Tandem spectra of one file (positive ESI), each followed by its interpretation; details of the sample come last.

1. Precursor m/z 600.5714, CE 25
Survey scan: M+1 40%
252.268(970) = C17H34N+, 262.252(227), 264.268(10000) = C18H34N+, 282.278(1494) = C18H36NO+, 582.560(375), 600.578(887) = C40H74NO2+ (precursor)
Identity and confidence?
[M+H-H2O]+ of Cer 18:1;O2/22:2, C40H75NO3 (rule-based lipid annotation). Double-bond positions are not determined. Eluted at 11.3 min.

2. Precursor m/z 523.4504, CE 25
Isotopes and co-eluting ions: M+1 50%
119.086(264), 123.117(304), 145.101(291), 159.116(292), 169.101(293), 171.116(428) = C13H15+, 173.132(323), 183.117(365), 185.132(667) = C14H17+, 197.132(1089) = C15H17+, 211.148(1477) = C16H19+, 225.163(355), 267.210(10000) = C20H27+, 523.452(335) = C36H59O2+ (precursor)
Best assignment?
The ion is C36H59O2+. Estimated probability 0.96. Eluted at 11.3 min.

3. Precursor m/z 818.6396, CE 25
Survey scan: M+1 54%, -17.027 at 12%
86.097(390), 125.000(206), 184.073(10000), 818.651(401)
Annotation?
The ion is C47H90NNaO6P+. This ion alone may not settle the call. Estimated probability 0.98. Eluted at 11.3 min.

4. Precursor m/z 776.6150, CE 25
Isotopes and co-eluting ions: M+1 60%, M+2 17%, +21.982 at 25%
86.097(396), 184.073(10000) = C5H15NO4P+, 185.076(963), 186.077(745) = C8H12NO4+, 776.615(430) = C43H87NO8P+ (precursor)
Annotation?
[M+H]+ of PC 35:0, C43H86NO8P (rule-based lipid annotation). Eluted at 11.4 min.

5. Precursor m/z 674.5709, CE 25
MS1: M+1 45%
81.071(1519) = C6H9+, 95.086(1923) = C7H11+, 109.101(1251) = C8H13+, 121.101(1271) = C9H13+, 203.179(1453) = C15H23+, 269.225(1355), 287.235(1418), 327.289(3911) = C20H39O3+, 337.273(2120) = C21H37O3+, 353.304(10000) = C22H41O3+, 361.273(1476) = C23H37O3+, 377.305(1510) = C24H41O3+, 387.289(1799) = C25H39O3+, 639.532(1274)
Which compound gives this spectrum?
DG 39:5, C42H72O5, [M+NH4]+; diacylglycerol by its class-specific fragments. Eluted at 11.4 min.

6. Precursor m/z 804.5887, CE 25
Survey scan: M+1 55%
79.055(761), 81.070(779), 91.055(732) = C7H7+, 93.070(824) = C7H9+, 95.086(702) = C7H11+, 107.086(525) = C8H11+, 119.086(495) = C9H11+, 131.085(488) = C10H11+, 184.073(2115) = C5H15NO4P+, 185.077(508), 322.346(929), 335.330(757), 385.273(10000), 420.323(3171) = C22H47NO4P+
Which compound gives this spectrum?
Level 3: C47H82NO7P | [M+H]+ | PE O-42:7 or isomer. Belongs to ether phosphatidylethanolamine. Eluted at 11.4 min.

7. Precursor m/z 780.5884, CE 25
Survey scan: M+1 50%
79.055(373), 81.070(688) = C6H9+, 91.054(335), 93.070(521) = C7H9+, 95.086(703) = C7H11+, 107.086(385), 109.101(375), 121.101(494) = C9H13+, 135.117(327), 294.314(718), 307.299(586) = C21H39O+, 389.304(10000) = C25H41O3+, 392.291(2600) = C24H40O4+•, 639.569(388)
What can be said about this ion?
The ion is C45H83NO7P+. Likely class: Glycerophospholipids. Estimated probability 1.00. Eluted at 11.4 min.

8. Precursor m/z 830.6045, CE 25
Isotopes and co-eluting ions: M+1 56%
79.055(718) = C6H7+, 81.070(813) = C6H9+, 91.055(703) = C7H7+, 93.070(824) = C7H9+, 95.086(759) = C7H11+, 105.070(508) = C8H9+, 107.086(520) = C8H11+, 119.085(556) = C9H11+, 131.085(533) = C10H11+, 184.073(6860) = C5H15NO4P+, 185.076(714), 348.362(860) = C24H46N+, 385.273(10000) = C18H42O6P+, 446.338(3340) = C24H49NO4P+
Best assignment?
The ion is C49H85NO7P+. Likely class: Glycerophospholipids. Estimated probability 0.99. Eluted at 11.4 min.

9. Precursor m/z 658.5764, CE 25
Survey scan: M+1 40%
95.049(565) = C6H7O+, 95.086(227), 102.128(10000), 313.273(1887) = C19H37O3+, 385.274(272), 623.502(258), 658.582(237) = C42H76NO4+ (precursor)
Which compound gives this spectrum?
Formula only (level 4): ion C42H76NO4+; adduct uncertain. Eluted at 11.4 min.

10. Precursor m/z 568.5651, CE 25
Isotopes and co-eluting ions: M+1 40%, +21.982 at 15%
95.086(219) = C7H11+, 266.284(1377) = C18H36N+, 284.294(4290) = C18H38NO+, 302.305(720) = C18H40NO2+, 532.545(539) = C36H70NO+ loss of 2 H2O, 550.555(10000) = C36H72NO2+ loss of H2O, 568.565(685) = C36H74NO3+ (precursor)
Annotation?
Lipid Cer 36:0;O2 (C36H73NO3, [M+H]+), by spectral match. (ceramide). Eluted at 11.5 min.

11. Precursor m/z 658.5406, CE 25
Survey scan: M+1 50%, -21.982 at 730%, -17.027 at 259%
81.070(1064) = C6H9+, 89.060(895), 95.086(1310) = C7H11+, 102.128(8506), 109.101(754) = C8H13+, 131.085(518) = C10H11+, 133.086(903), 293.225(652), 301.230(518), 313.273(10000) = C19H37O3+, 337.272(792), 385.272(1103), 590.551(733), 623.499(1221)
Best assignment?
The ion is C41H72NO5+. Likely class: Glycerolipids. Estimated probability 0.99. Eluted at 11.5 min.

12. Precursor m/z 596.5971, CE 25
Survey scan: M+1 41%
149.142(134), 149.157(64), 283.262(388) = C18H35O2+, 301.234(66), 311.294(1849) = C20H39O2+, 312.325(2433) = C20H42NO+, 330.336(77), 340.357(535) = C22H46NO+, 596.597(10000) = C38H78NO3+ (precursor)
Annotation?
The ion is C38H78NO3+. Likely class: Fatty Acyls. Estimated probability 1.00. Eluted at 11.5 min.

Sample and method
Sample origin: Mus musculus
Instrument: Thermo Q Exactive Plus Orbitrap
Method: positive mode, reversed phase C18
Time: 3 h NAC
Material: liver
Treatment: 24 h fasting then N-acetylcysteine
Genotype: wild type
Sample: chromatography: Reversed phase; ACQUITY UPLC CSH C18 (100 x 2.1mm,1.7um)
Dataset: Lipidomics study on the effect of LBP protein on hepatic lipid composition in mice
